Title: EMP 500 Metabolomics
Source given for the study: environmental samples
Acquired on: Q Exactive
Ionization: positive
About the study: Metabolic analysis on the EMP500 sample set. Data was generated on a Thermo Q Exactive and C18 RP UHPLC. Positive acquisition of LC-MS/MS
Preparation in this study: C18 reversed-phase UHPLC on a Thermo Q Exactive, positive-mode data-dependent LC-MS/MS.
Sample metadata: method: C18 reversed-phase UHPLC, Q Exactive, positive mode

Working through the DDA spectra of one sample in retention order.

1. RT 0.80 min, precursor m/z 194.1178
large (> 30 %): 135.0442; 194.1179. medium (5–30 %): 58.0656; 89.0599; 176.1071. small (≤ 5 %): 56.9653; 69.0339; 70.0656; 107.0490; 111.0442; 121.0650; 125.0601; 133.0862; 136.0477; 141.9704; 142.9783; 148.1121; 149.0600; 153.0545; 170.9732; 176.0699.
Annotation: Likely formula C11H15NO2 ([M+H]+, ion C11H16NO2+).
Annotated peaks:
  58.0656 = C3H8N+
  70.0656 = C4H8N+
  107.0490 = C7H7O+ (loss of C4H9NO)
  111.0442 = C6H7O2+ (loss of C5H9N)
  135.0442 = C8H7O2+ (loss of C3H9N)
  176.1071 = C11H14NO+ (loss of H2O)
  194.1179 = precursor

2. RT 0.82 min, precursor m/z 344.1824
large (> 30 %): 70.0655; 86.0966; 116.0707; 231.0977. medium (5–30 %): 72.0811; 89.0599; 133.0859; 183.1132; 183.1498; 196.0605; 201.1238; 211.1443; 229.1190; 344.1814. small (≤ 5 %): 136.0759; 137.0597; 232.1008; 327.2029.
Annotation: Likely formula C15H25N3O6 ([M+H]+, ion C15H26N3O6+). Class: Polypeptides.
Annotated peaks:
  70.0655 = C4H8N+
  72.0811 = C4H10N+
  86.0966 = C5H12N+
  89.0599 = C4H9O2+
  116.0707 = C5H10NO2+
  183.1132 = C9H15N2O2+
  183.1498 = C10H19N2O+
  196.0605 = C9H10NO4+
  201.1238 = C9H17N2O3+
  211.1443 = C11H19N2O2+
  229.1190 = C10H17N2O4+
  231.0977 = C9H15N2O5+
  344.1814 = precursor
Structure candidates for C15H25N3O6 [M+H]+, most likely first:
  Ile-Asp-Pro, CCC(C)C(N)C(=O)NC(CC(=O)O)C(=O)N1CCCC1C(=O)O (0.49)
  Leu-Asp-Pro, CC(C)CC(N)C(=O)NC(CC(=O)O)C(=O)N1CCCC1C(=O)O (0.11)
  not listed (0.40)

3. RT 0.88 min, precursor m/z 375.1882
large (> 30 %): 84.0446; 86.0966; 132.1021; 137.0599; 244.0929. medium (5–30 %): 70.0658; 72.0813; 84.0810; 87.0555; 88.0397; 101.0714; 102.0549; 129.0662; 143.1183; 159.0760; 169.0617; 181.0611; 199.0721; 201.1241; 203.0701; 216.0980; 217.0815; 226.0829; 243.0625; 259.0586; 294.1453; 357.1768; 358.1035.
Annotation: Likely formula C15H26N4O7 ([M+H]+, ion C15H27N4O7+).
Annotated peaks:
  70.0658 = C4H8N+
  72.0813 = C4H10N+
  84.0446 = C4H6NO+
  84.0810 = C5H10N+
  86.0966 = C5H12N+
  87.0555 = C3H7N2O+
  88.0397 = C3H6NO2+
  101.0714 = C4H9N2O+
  102.0549 = C4H8NO2+
  129.0662 = C5H9N2O2+
  132.1021 = C6H14NO2+
  137.0599 = C8H9O2+
  143.1183 = C7H15N2O+
  159.0760 = C6H11N2O3+
  169.0617 = C7H9N2O3+
  181.0611 = C8H9N2O3+
  199.0721 = C8H11N2O4+
  201.1241 = C9H17N2O3+
  203.0701 = C12H11O3+
  216.0980 = C8H14N3O4+
  217.0815 = C8H13N2O5+
  226.0829 = C9H12N3O4+
  243.0625 = C9H11N2O6+
  244.0929 = C9H14N3O5+
  294.1453 = C14H20N3O4+ (loss of CH7NO3)
  357.1768 = C15H25N4O6+ (loss of H2O)

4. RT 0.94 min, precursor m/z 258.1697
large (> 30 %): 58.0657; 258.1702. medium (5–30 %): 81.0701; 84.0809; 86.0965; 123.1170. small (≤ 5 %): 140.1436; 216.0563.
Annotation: Likely formula C13H23NO4 ([M+H]+, ion C13H24NO4+).
Annotated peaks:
  58.0657 = C3H8N+
  81.0701 = C6H9+
  84.0809 = C5H10N+
  86.0965 = C5H12N+
  123.1170 = C9H15+
  140.1436 = C9H18N+
  258.1702 = precursor
Structure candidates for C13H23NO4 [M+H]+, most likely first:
  4-oxo-4-(2,2,6,6-tetramethylpiperidin-4-yl)oxybutanoic acid, CC1(C)CC(OC(=O)CCC(=O)O)CC(C)(C)N1 (0.39)
  COC(=O)CC(=O)OC1CC(C)(C)NC(C)(C)C1 (0.07)
  not listed (0.54)

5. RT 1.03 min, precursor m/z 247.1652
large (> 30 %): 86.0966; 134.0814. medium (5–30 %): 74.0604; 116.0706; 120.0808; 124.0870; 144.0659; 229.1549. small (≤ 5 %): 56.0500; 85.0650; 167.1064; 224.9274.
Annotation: Likely formula C11H22N2O4 ([M+H]+, ion C11H23N2O4+). Class: Carboxylic acids and derivatives.
Annotated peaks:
  56.0500 = C3H6N+
  74.0604 = C3H8NO+
  85.0650 = C5H9O+
  86.0966 = C5H12N+
  116.0706 = C5H10NO2+
  120.0808 = C8H10N+
  134.0814 = C5H12NO3+
  144.0659 = C6H10NO3+
  167.1064 = C10H15O2+ (loss of CH8N2O2)
  229.1549 = C11H21N2O3+ (loss of H2O)
Structure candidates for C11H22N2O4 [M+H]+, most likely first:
  CCC(C)C(N)C(=O)NC(C(=O)OC)C(C)O (in silico) (0.10)
  not listed (0.90)

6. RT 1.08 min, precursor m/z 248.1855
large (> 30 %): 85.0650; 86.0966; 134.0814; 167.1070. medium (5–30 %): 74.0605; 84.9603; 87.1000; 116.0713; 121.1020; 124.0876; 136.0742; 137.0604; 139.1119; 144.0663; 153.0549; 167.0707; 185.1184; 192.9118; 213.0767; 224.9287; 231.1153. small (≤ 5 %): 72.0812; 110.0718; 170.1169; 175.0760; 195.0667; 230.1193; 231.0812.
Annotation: Composition C12H26NO4+; not identified further.
Annotated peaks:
  85.0650 = C5H9O+
  139.1119 = C9H15O+
  167.1070 = C10H15O2+ (loss of C2H11NO2)
  170.1169 = C9H16NO2+ (loss of C3H10O2)

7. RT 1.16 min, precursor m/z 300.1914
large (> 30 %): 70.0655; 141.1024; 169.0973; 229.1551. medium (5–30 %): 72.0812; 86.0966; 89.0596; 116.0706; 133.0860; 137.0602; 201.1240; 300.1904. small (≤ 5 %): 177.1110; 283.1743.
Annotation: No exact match. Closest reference: diprotin A, CCC(C)C(N)C(=O)N1CCCC1C(=O)NC(C(=O)O)C(C)CC ([M+H]+ 342.2387), shifted by -42.0470 (-C3H6). Likely C14H25N3O4, observed as [M+H]+. Treat the relationship as a lead only.
Annotated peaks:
  70.0655 = C4H8N+
  72.0812 = C4H10N+
  86.0966 = C5H12N+
  116.0706 = C5H10NO2+
  141.1024 = C7H13N2O+
  169.0973 = C8H13N2O2+
  229.1551 = C11H21N2O3+ (loss of C3H5NO)
  300.1904 = precursor

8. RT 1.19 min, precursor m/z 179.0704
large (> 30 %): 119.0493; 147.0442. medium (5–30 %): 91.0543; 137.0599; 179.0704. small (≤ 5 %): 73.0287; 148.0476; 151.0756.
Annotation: Composition C10H11O3+; not identified further. Class: Cinnamic acids and derivatives.
Annotated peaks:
  91.0543 = C7H7+ (loss of C3H4O3)
  119.0493 = C8H7O+ (loss of C2H4O2)
  137.0599 = C8H9O2+ (loss of C2H2O)
  147.0442 = C9H7O2+ (loss of CH4O)
  179.0704 = precursor

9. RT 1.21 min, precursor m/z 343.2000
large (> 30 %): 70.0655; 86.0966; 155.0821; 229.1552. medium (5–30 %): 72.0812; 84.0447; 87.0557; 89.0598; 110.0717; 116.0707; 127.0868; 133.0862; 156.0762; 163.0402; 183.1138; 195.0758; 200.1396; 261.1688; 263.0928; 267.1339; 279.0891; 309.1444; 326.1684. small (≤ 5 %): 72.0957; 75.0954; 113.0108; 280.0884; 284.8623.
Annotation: Likely formula C15H26N4O5 ([M+H]+, ion C15H27N4O5+).
Annotated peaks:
  70.0655 = C4H8N+
  72.0812 = C4H10N+
  84.0447 = C4H6NO+
  86.0966 = C5H12N+
  87.0557 = C3H7N2O+
  89.0598 = C4H9O2+
  110.0717 = C5H8N3+
  116.0707 = C5H10NO2+
  127.0868 = C6H11N2O+
  155.0821 = C7H11N2O2+
  156.0762 = C6H10N3O2+
  183.1138 = C9H15N2O2+
  195.0758 = C9H11N2O3+
  200.1396 = C9H18N3O2+
  229.1552 = C11H21N2O3+
  267.1339 = C13H19N2O4+ (loss of C2H8N2O)
Structure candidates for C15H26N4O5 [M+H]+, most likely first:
  Asn-Ile-Pro, CCC(C)C(NC(=O)C(N)CC(N)=O)C(=O)N1CCCC1C(=O)O (0.12)
  Asn-Leu-Pro, CC(C)CC(NC(=O)C(N)CC(N)=O)C(=O)N1CCCC1C(=O)O (0.05)
  not listed (0.83)

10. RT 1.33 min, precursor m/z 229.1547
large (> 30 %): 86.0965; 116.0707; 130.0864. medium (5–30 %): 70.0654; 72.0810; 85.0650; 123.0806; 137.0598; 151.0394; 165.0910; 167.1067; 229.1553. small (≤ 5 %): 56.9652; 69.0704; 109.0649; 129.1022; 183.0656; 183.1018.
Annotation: Composition C11H21N2O3+; not identified further. Class: Carboxylic acids and derivatives.
Annotated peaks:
  69.0704 = C5H9+
  70.0654 = C4H8N+
  72.0810 = C4H10N+
  85.0650 = C5H9O+
  86.0965 = C5H12N+
  116.0707 = C5H10NO2+
  123.0806 = C8H11O+
  129.1022 = C6H13N2O+
  130.0864 = C6H12NO2+ (loss of C5H9NO)
  137.0598 = C8H9O2+ (loss of C3H12N2O)
  165.0910 = C10H13O2+ (loss of CH8N2O)
  167.1067 = C10H15O2+ (loss of CH6N2O)
  183.1018 = C10H15O3+ (loss of CH6N2)
  229.1553 = precursor

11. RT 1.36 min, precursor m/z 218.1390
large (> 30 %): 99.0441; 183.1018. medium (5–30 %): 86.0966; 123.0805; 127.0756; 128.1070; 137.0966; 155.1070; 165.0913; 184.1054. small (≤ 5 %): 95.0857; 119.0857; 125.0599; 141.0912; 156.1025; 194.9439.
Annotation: Likely formula C10H16O4 ([M+NH4]+, ion C10H20NO4+).
Annotated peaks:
  95.0857 = C7H11+
  99.0441 = C5H7O2+
  123.0805 = C8H11O+ (loss of C2H9NO3)
  125.0599 = C7H9O2+ (loss of C3H11NO2)
  127.0756 = C7H11O2+ (loss of C3H9NO2)
  137.0966 = C9H13O+ (loss of CH7NO3)
  155.1070 = C9H15O2+ (loss of CH5NO2)
  156.1025 = C8H14NO2+ (loss of C2H6O2)
  165.0913 = C10H13O2+ (loss of 2 H2O + NH3)
  183.1018 = C10H15O3+ (loss of H2O + NH3)
Structure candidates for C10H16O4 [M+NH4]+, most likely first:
  6,9-dioxo-decanoic acid, CC(=O)CCC(=O)CCCCC(=O)O (0.17)
  not listed (0.83)

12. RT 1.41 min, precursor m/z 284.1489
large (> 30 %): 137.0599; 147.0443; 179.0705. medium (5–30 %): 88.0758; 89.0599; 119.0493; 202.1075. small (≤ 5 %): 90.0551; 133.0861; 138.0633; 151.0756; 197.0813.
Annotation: Likely formula C14H18O5 ([M+NH4]+, ion C14H22NO5+).
Annotated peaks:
  89.0599 = C4H9O2+
  119.0493 = C8H7O+
  137.0599 = C8H9O2+
  147.0443 = C9H7O2+
  179.0705 = C10H11O3+
  202.1075 = C9H16NO4+ (loss of C5H6O)
Structure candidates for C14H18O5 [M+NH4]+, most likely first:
  COc1cc(C2OC2CO)ccc1OC(=O)C(C)C (0.21)
  not listed (0.79)

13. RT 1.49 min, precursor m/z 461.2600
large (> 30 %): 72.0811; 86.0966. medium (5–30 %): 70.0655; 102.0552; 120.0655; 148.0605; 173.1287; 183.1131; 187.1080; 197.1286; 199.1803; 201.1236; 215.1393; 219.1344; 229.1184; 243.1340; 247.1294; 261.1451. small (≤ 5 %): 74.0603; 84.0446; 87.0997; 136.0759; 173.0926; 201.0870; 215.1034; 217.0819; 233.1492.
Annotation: Likely formula C20H36N4O8 ([M+H]+, ion C20H37N4O8+).
Annotated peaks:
  70.0655 = C4H8N+
  72.0811 = C4H10N+
  74.0603 = C3H8NO+
  84.0446 = C4H6NO+
  86.0966 = C5H12N+
  102.0552 = C4H8NO2+
  120.0655 = C4H10NO3+
  148.0605 = C5H10NO4+
  173.1287 = C8H17N2O2+
  183.1131 = C9H15N2O2+
  187.1080 = C8H15N2O3+
  197.1286 = C10H17N2O2+
  199.1803 = C11H23N2O+
  201.1236 = C9H17N2O3+
  215.1393 = C10H19N2O3+
  219.1344 = C9H19N2O4+
  229.1184 = C10H17N2O4+
  243.1340 = C11H19N2O4+
  247.1294 = C10H19N2O5+
  261.1451 = C11H21N2O5+

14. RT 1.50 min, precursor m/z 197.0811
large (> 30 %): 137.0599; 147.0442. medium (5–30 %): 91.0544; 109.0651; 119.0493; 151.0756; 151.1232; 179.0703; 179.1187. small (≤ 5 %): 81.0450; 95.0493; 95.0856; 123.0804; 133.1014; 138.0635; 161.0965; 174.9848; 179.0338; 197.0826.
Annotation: Composition C10H13O4+; not identified further.
Annotated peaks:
  91.0544 = C7H7+
  95.0493 = C6H7O+
  109.0651 = C7H9O+ (loss of C3H4O3)
  119.0493 = C8H7O+ (loss of C2H6O3)
  123.0804 = C8H11O+ (loss of C2H2O3)
  137.0599 = C8H9O2+ (loss of C2H4O2)
  147.0442 = C9H7O2+ (loss of CH6O2)
  151.0756 = C9H11O2+ (loss of CH2O2)
  179.0703 = C10H11O3+ (loss of H2O)
  197.0826 = precursor

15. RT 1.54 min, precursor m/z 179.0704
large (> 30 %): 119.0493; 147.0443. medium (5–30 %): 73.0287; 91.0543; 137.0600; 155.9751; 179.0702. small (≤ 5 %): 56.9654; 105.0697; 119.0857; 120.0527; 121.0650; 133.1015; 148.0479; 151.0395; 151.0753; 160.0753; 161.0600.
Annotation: Composition C10H11O3+; not identified further.
Annotated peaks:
  73.0287 = C3H5O2+
  91.0543 = C7H7+ (loss of C3H4O3)
  105.0697 = C8H9+ (loss of C2H2O3)
  119.0493 = C8H7O+ (loss of C2H4O2)
  137.0600 = C8H9O2+ (loss of C2H2O)
  147.0443 = C9H7O2+ (loss of CH4O)
  151.0753 = C9H11O2+ (loss of CO)
  179.0702 = precursor

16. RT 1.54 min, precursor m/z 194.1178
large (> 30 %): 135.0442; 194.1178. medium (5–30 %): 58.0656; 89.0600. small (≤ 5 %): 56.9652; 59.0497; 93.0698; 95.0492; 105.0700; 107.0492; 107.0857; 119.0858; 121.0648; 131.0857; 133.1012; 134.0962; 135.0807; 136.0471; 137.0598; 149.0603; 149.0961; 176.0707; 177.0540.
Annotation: Composition C11H16NO2+; not identified further.
Annotated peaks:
  58.0656 = C3H8N+
  93.0698 = C7H9+
  107.0492 = C7H7O+ (loss of C4H9NO)
  134.0962 = C9H12N+ (loss of C2H4O2)
  135.0442 = C8H7O2+ (loss of C3H9N)
  135.0807 = C9H11O+ (loss of C2H5NO)
  137.0598 = C8H9O2+ (loss of C3H7N)
  149.0603 = C9H9O2+ (loss of C2H7N)
  194.1178 = precursor

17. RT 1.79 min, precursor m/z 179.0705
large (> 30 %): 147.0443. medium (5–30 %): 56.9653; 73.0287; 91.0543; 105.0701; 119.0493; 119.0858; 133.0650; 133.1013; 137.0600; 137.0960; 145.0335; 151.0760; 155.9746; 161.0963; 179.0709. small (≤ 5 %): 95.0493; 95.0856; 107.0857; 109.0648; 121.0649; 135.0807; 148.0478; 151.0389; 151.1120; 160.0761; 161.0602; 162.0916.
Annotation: Composition C10H11O3+; not identified further.
Annotated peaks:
  73.0287 = C3H5O2+
  91.0543 = C7H7+ (loss of C3H4O3)
  95.0493 = C6H7O+ (loss of C4H4O2)
  105.0701 = C8H9+ (loss of C2H2O3)
  119.0493 = C8H7O+ (loss of C2H4O2)
  133.0650 = C9H9O+ (loss of CH2O2)
  135.0807 = C9H11O+ (loss of CO2)
  137.0600 = C8H9O2+ (loss of C2H2O)
  147.0443 = C9H7O2+ (loss of CH4O)
  151.0760 = C9H11O2+ (loss of CO)
  161.0602 = C10H9O2+ (loss of H2O)
  179.0709 = precursor

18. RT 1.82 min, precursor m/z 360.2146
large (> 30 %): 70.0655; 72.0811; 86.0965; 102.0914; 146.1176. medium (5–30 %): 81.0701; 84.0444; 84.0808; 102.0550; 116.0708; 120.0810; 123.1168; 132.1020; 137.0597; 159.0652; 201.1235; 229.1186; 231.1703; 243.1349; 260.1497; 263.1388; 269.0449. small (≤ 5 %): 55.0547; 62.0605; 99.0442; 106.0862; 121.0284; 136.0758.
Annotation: Likely formula C16H29N3O6 ([M+H]+, ion C16H30N3O6+).
Annotated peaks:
  62.0605 = C2H8NO+
  70.0655 = C4H8N+
  72.0811 = C4H10N+
  81.0701 = C6H9+
  84.0444 = C4H6NO+
  84.0808 = C5H10N+
  86.0965 = C5H12N+
  99.0442 = C5H7O2+
  102.0550 = C4H8NO2+
  102.0914 = C5H12NO+
  106.0862 = C4H12NO2+
  116.0708 = C5H10NO2+
  120.0810 = C8H10N+
  121.0284 = C7H5O2+
  123.1168 = C9H15+
  132.1020 = C6H14NO2+
  137.0597 = C8H9O2+
  146.1176 = C7H16NO2+
  159.0652 = C7H11O4+
  201.1235 = C9H17N2O3+
  229.1186 = C10H17N2O4+
  231.1703 = C11H23N2O3+
  243.1349 = C11H19N2O4+
  260.1497 = C12H22NO5+
  263.1388 = C14H19N2O3+ (loss of C2H11NO3)

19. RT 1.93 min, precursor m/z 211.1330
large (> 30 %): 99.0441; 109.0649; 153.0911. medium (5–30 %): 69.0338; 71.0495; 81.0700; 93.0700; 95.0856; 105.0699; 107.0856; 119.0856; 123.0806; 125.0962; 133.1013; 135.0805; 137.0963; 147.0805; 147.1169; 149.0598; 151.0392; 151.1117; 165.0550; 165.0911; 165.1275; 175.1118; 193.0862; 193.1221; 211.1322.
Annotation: Composition C12H19O3+; not identified further.
Annotated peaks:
  69.0338 = C4H5O+
  71.0495 = C4H7O+
  81.0700 = C6H9+
  93.0700 = C7H9+
  95.0856 = C7H11+
  99.0441 = C5H7O2+
  105.0699 = C8H9+
  107.0856 = C8H11+
  109.0649 = C7H9O+
  119.0856 = C9H11+ (loss of C3H8O3)
  123.0806 = C8H11O+ (loss of C4H8O2)
  125.0962 = C8H13O+ (loss of C4H6O2)
  135.0805 = C9H11O+ (loss of C3H8O2)
  137.0963 = C9H13O+ (loss of C3H6O2)
  147.0805 = C10H11O+ (loss of C2H8O2)
  149.0598 = C9H9O2+ (loss of C3H10O)
  151.1117 = C10H15O+ (loss of C2H4O2)
  153.0911 = C9H13O2+ (loss of C3H6O)
  165.0911 = C10H13O2+ (loss of C2H6O)
  165.1275 = C11H17O+ (loss of CH2O2)
  175.1118 = C12H15O+ (loss of 2 H2O)
  193.1221 = C12H17O2+ (loss of H2O)
  211.1322 = precursor

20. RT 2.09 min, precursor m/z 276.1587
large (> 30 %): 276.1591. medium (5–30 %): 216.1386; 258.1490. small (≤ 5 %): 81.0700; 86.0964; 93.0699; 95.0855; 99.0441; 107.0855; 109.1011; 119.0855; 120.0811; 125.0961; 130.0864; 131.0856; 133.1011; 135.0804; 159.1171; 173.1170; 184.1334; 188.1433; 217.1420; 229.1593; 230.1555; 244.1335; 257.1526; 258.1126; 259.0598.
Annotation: Best ion formula, uncertain: C16H22NO3+.
Annotated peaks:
  81.0700 = C6H9+
  86.0964 = C5H12N+
  93.0699 = C7H9+
  95.0855 = C7H11+
  99.0441 = C5H7O2+
  107.0855 = C8H11+
  109.1011 = C8H13+
  119.0855 = C9H11+
  120.0811 = C8H10N+
  125.0961 = C8H13O+
  130.0864 = C6H12NO2+
  135.0804 = C9H11O+
  173.1170 = C9H17O3+
  184.1334 = C10H18NO2+ (loss of C6H4O)
  188.1433 = C13H18N+ (loss of C3H4O3)
  216.1386 = C14H18NO+ (loss of C2H4O2)
  244.1335 = C15H18NO2+ (loss of CH4O)
  258.1490 = C16H20NO2+ (loss of H2O)
  276.1591 = precursor
Structure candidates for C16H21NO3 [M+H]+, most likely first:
  Annotine, CC12CC34C5CCCN3CC=CC4(O)C1CC5OC2=O (0.20)
  CC=CC1(C=CC)C(=O)N(O)C(=O)C1(C=CC)C=CC (0.04)
  not listed (0.76)

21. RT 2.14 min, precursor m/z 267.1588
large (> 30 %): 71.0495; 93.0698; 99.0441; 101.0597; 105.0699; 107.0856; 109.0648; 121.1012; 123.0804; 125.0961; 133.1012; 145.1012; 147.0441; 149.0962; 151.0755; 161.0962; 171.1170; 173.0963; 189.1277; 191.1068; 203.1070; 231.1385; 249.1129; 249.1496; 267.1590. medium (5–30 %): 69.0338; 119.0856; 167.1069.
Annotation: Composition C15H23O4+; not identified further.
Annotated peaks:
  69.0338 = C4H5O+
  71.0495 = C4H7O+
  93.0698 = C7H9+
  99.0441 = C5H7O2+
  101.0597 = C5H9O2+
  105.0699 = C8H9+
  107.0856 = C8H11+
  109.0648 = C7H9O+
  119.0856 = C9H11+
  123.0804 = C8H11O+
  125.0961 = C8H13O+
  149.0962 = C10H13O+
  151.0755 = C9H11O2+
  161.0962 = C11H13O+
  167.1069 = C10H15O2+
  171.1170 = C13H15+ (loss of C2H8O4)
  173.0963 = C12H13O+ (loss of C3H10O3)
  189.1277 = C13H17O+ (loss of C2H6O3)
  191.1068 = C12H15O2+ (loss of C3H8O2)
  203.1070 = C13H15O2+ (loss of C2H8O2)
  231.1385 = C15H19O2+ (loss of 2 H2O)
  249.1496 = C15H21O3+ (loss of H2O)
  267.1590 = precursor

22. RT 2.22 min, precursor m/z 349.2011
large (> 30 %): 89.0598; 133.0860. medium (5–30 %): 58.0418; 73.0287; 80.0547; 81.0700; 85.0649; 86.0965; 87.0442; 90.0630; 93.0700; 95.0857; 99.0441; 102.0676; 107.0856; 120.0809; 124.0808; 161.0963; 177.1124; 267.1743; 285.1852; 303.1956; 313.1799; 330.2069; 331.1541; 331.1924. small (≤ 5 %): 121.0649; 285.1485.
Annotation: Likely formula C20H28O5 ([M+H]+, ion C20H29O5+).
Annotated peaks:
  73.0287 = C3H5O2+
  81.0700 = C6H9+
  85.0649 = C5H9O+
  87.0442 = C4H7O2+
  93.0700 = C7H9+
  95.0857 = C7H11+
  99.0441 = C5H7O2+
  107.0856 = C8H11+
  121.0649 = C8H9O+
  161.0963 = C11H13O+
  267.1743 = C19H23O+ (loss of CH6O4)
  285.1485 = C18H21O3+ (loss of C2H8O2)
  285.1852 = C19H25O2+ (loss of CH2O2 + H2O)
  303.1956 = C19H27O3+ (loss of CH2O2)
  313.1799 = C20H25O3+ (loss of 2 H2O)
  331.1924 = C20H27O4+ (loss of H2O)
